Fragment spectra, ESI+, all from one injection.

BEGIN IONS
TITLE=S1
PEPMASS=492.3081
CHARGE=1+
55.0550 18
56.0503 27
57.0708 10
58.0659 999 C3H8N+
67.0550 53 C5H7+
69.0706 15
76.0764 51 C3H10NO+
81.0706 47 C6H9+
83.0860 10
93.0703 14
95.0860 35
123.1171 10
337.2733 205 C21H37O3+
492.3097 16 C24H47NO7P+ precursor
END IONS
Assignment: Likely formula C24H46NO7P ([M+H]+, ion C24H47NO7P+). Confidence 0.95. Energy setting: 27.5.
Ranked candidates for C24H46NO7P [M+H]+: CCCCCC=CCC=CCCCCCCCC(=O)OCC(O)COP(=O)(O)OCCNC (in silico) 0.16; CCCCCC=CCC=CCCCCCCCC(=O)OC(CO)COP(=O)(O)OCCNC (in silico) 0.06; something else 0.78

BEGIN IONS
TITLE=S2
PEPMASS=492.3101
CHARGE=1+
79.0547 430 C6H7+
81.0705 414 C6H9+
91.0547 741 C7H7+
93.0702 618 C7H9+
105.0702 923 C8H9+
107.0857 485 C8H11+
114.0551 999 C5H8NO2+
119.0856 706 C9H11+
131.0854 440 C10H11+
143.0853 602 C11H11+
145.1010 564 C11H13+
157.1008 641 C12H13+
169.1012 429 C13H13+
474.3002 606 C31H40NO3+ (H2O lost)
END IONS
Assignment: Tentative composition C31H42NO4+. Confidence 0.70. Energy setting: 27.5.

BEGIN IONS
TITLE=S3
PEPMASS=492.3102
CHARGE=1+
91.0546 564 C7H7+
93.0703 550 C7H9+
105.0701 923 C8H9+
107.0857 464 C8H11+
114.0551 999 C5H8NO2+
119.0857 570 C9H11+
143.0854 570 C11H11+
144.0808 448 C10H10N+
145.1009 448 C11H13+
157.1008 532 C12H13+
169.1012 433 C13H13+
233.1525 509
474.2991 640 C31H40NO3+ (H2O lost)
492.3106 693 C31H42NO4+ precursor
END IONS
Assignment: Tentative composition C31H42NO4+. Confidence 0.70. Energy setting: 27.5.

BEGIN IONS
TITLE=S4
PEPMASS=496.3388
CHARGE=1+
56.0502 18
57.0707 29
58.0659 16
60.0816 160 C3H10N+
71.0736 61
71.0861 17
86.0969 503 C5H12N+
95.0858 14
98.9844 41 H4O4P+
104.1072 988 C5H14NO+
124.9998 249 C2H6O4P+
184.0731 999 C5H15NO4P+
478.3292 91 C24H49NO6P+ (H2O lost)
496.3391 246 C24H51NO7P+ precursor
END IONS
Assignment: lysophosphatidylcholine; LPC 16:0; C24H50NO7P; [M+H]+. Branching and the place of the chain on the backbone are not determined. Energy setting: 27.5.

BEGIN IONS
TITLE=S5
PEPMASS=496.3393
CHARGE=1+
60.0815 60 C3H10N+
71.0736 25
86.0969 287 C5H12N+
98.9845 29
104.1072 30
124.9998 198 C2H6O4P+
184.0732 999 C5H15NO4P+
478.3287 10
496.3392 21 C24H51NO7P+ precursor
END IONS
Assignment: LPC 16:0, C24H50NO7P, [M+H]+; lysophosphatidylcholine by its class-specific fragments. Energy setting: 27.5.

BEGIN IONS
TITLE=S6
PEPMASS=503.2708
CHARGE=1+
70.0658 126 C4H8N+
72.0814 105 C4H10N+
84.0449 176 C4H6NO+
84.0813 51 C5H10N+
86.0969 999 C5H12N+
102.0552 132 C4H8NO2+
129.1022 32
141.0657 31
148.0601 105 C5H10NO4+
170.1174 31
197.1283 66 C10H17N2O2+
215.1387 224 C10H19N2O3+
243.1338 220 C11H19N2O4+
261.1442 229 C11H21N2O5+
END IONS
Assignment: The ion is C22H39N4O9+. Confidence 0.99. Energy setting: 27.5.

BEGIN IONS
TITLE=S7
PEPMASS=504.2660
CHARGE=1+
55.0550 88 C4H7+
70.0658 183 C4H8N+
72.0814 999 C4H10N+
84.0449 72 C4H6NO+
84.0813 91 C5H10N+
86.0969 655 C5H12N+
129.1023 79 C6H13N2O+
157.0968 102 C7H13N2O2+
177.0544 92 C10H9O3+
201.1232 149 C9H17N2O3+
229.1177 61 C10H17N2O4+
272.1237 380 C11H18N3O5+
357.2127 211
385.2084 97 C17H29N4O6+
END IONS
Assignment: Likely formula C21H37N5O9 ([M+H]+, ion C21H38N5O9+). Confidence 0.99. Energy setting: 27.5.
Ranked candidates for C21H37N5O9 [M+H]+: CC(C)CC(NC(=O)C(CC(=O)O)NC(=O)CNC(=O)C(N)C(C)C)C(=O)NC(C(=O)O)C(C)O (in silico) 0.11; something else 0.89

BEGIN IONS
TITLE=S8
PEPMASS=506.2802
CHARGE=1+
70.0658 326
72.0815 90
84.0448 63
84.0813 115
85.0290 59 C4H5O2+
86.0970 117
89.0602 999 C4H9O2+
102.0554 62
120.0808 64
129.1023 56
133.0858 636 C6H13O3+
136.0757 56
177.1121 233 C8H17O4+
327.2009 813 C14H31O8+
END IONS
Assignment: The ion is C20H44NO13+. Confidence 0.97. Energy setting: 27.5.

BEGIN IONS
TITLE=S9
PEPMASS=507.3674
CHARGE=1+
55.0550 350 C4H7+
67.0549 999 C5H7+
69.0705 224 C5H9+
79.0548 322 C6H7+
81.0704 767 C6H9+
91.0545 256 C7H7+
93.0703 403 C7H9+
95.0860 546 C7H11+
107.0857 313 C8H11+
109.1014 599 C8H13+
229.1432 332 C12H21O4+
261.2205 271
489.3575 355 C30H49O5+ (H2O lost)
507.3633 323 C30H51O6+ precursor
END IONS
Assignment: The ion is C30H51O6+. Confidence 0.99. Energy setting: 27.5.

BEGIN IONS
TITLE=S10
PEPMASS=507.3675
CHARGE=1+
55.0551 378 C4H7+
67.0550 999 C5H7+
79.0549 343 C6H7+
81.0704 789 C6H9+
91.0548 241 C7H7+
93.0704 356 C7H9+
95.0859 530 C7H11+
107.0859 287 C8H11+
109.1014 557 C8H13+
119.0854 221 C9H11+
121.1014 243 C9H13+
229.1438 304 C12H21O4+
489.3585 348 C30H49O5+ (H2O lost)
507.3635 319 C30H51O6+ precursor
END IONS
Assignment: The ion is C30H51O6+. Confidence 0.99. Energy setting: 27.5.

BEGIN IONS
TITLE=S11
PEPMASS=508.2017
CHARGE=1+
60.0453 10
70.0658 21
84.0812 13
93.0701 13
103.0543 63 C8H7+
107.0495 11
120.0808 999
121.0843 13
123.0443 12
131.0492 21
149.0590 20
166.0861 534 C9H12NO2+
183.0651 17
225.0762 31
END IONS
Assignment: Formula only (level 4): ion C21H34NO13+; adduct uncertain. Energy setting: 27.5.

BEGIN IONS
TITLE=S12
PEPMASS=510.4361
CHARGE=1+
57.0341 45 C3H5O+
57.0706 999 C4H9+
59.0499 478 C3H7O+
71.0862 758 C5H11+
83.0860 33
85.1017 705 C6H13+
89.0600 121
99.1171 133 C7H15+
113.1325 35
117.0911 202 C6H13O2+
147.1017 53 C7H15O3+
155.1792 62 C11H23+
213.2205 168
271.2631 199 C17H35O2+
END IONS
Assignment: Likely formula C27H56O7 ([M+NH4]+, ion C27H60NO7+). Confidence 0.99. Energy setting: 27.5.
Ranked candidates for C27H56O7 [M+NH4]+: CCCCCCCCCCCOCC(C)OCC(C)OCC(C)OCC(C)OCCOCCO (in silico) 0.22; something else 0.78

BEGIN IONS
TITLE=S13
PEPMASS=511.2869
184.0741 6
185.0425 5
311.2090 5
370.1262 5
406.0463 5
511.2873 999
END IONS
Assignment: No annotation. Energy setting: 27.5.

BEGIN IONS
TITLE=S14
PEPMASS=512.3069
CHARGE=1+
60.0451 102 C2H6NO+
70.0658 999 C4H8N+
72.0814 124 C4H10N+
86.0969 795 C5H12N+
110.0714 48 C5H8N3+
116.0709 137 C5H10NO2+
157.0971 438 C7H13N2O2+
183.1491 104 C10H19N2O+
185.0919 321 C8H13N2O3+
211.1433 54
280.1649 74 C14H22N3O3+
298.1757 519 C14H24N3O4+
369.2490 178 C18H33N4O4+
397.2440 343 C19H33N4O5+
END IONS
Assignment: Likely formula C24H41N5O7 ([M+H]+, ion C24H42N5O7+). Likely class: Polypeptides. Confidence 0.97. Energy setting: 27.5.

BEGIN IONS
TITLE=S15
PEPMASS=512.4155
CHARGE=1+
57.0707 999 C4H9+
59.0499 307 C3H7O+
71.0862 951 C5H11+
85.1017 933 C6H13+
88.0762 99
89.0602 576 C4H9O2+
99.1174 127 C7H15+
133.0859 537 C6H13O3+
141.1637 103 C10H21+
177.1120 126 C8H17O4+
199.2053 217 C13H27O+
239.1486 145 C10H23O6+
256.2631 247 C16H34NO+
283.2630 285
END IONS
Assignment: The ion is C26H58NO8+. Confidence 0.98. Energy setting: 27.5.

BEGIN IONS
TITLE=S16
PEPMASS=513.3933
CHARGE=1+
67.0549 349 C5H7+
79.0548 261 C6H7+
81.0704 482 C6H9+
91.0547 240 C7H7+
93.0703 282 C7H9+
95.0859 356 C7H11+
105.0701 194 C8H9+
107.0858 157 C8H11+
119.0856 217 C9H11+
121.1013 132 C9H13+
131.0854 118 C10H11+
133.1011 157 C10H13+
135.1167 116 C10H15+
513.3932 999 C33H53O4+ precursor
END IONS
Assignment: The ion is C33H53O4+. Confidence 0.98. Energy setting: 27.5.

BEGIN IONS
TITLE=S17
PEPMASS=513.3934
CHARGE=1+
67.0550 416 C5H7+
69.0706 122 C5H9+
79.0549 304 C6H7+
81.0705 508 C6H9+
91.0547 247 C7H7+
93.0703 315 C7H9+
95.0860 398 C7H11+
105.0702 217 C8H9+
107.0858 183 C8H11+
109.1015 121 C8H13+
119.0857 228 C9H11+
121.1013 150 C9H13+
133.1011 163 C10H13+
513.3936 999 C33H53O4+ precursor
END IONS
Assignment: The ion is C33H53O4+. Confidence 0.98. Energy setting: 27.5.

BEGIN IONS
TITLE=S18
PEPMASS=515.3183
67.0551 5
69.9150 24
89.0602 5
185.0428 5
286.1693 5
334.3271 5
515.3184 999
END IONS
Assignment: Not annotated. Energy setting: 27.5.

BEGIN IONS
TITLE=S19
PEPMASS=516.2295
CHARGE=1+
70.0658 997 C4H8N+
70.9098 31
72.0814 30
74.0606 32
84.0448 41 C4H6NO+
112.0759 999 C6H10NO+
140.0704 667 C7H10NO2+
157.0969 203 C7H13N2O2+
240.1337 46 C11H18N3O3+
249.1078 35
268.1289 179 C12H18N3O4+
369.1761 46
481.1906 67
498.2187 143 C21H32N5O9+ (H2O lost)
END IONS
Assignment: Likely formula C21H33N5O10 ([M+H]+, ion C21H34N5O10+). Likely class: Polypeptides. Confidence 0.98. Energy setting: 27.5.
Ranked candidates for C21H33N5O10 [M+H]+: CC(=O)N1CCCC1C(=O)NC(CCC(N)=O)C(=O)NC(C(=O)NC(CCC(=O)O)C(=O)O)C(C)O (in silico) 0.19; something else 0.81

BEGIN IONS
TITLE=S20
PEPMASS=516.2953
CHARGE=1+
67.0549 48 C5H7+
79.0548 43 C6H7+
80.0501 24
81.0704 59 C6H9+
91.0546 33
93.0702 55 C7H9+
95.0859 35
97.0286 24
105.0700 19
107.0858 26
121.1012 24
124.0393 999 C6H6NO2+
172.9519 19
473.1985 20
END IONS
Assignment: The ion is C29H42NO7+. Confidence 0.94. Energy setting: 27.5.

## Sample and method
Species named by the depositors: Polygonatum cyrtonema
Acquired on: Q Exactive
Title: Reference metabolome of Polygonatum cyrtonema, several tissues, redundant spectra removed
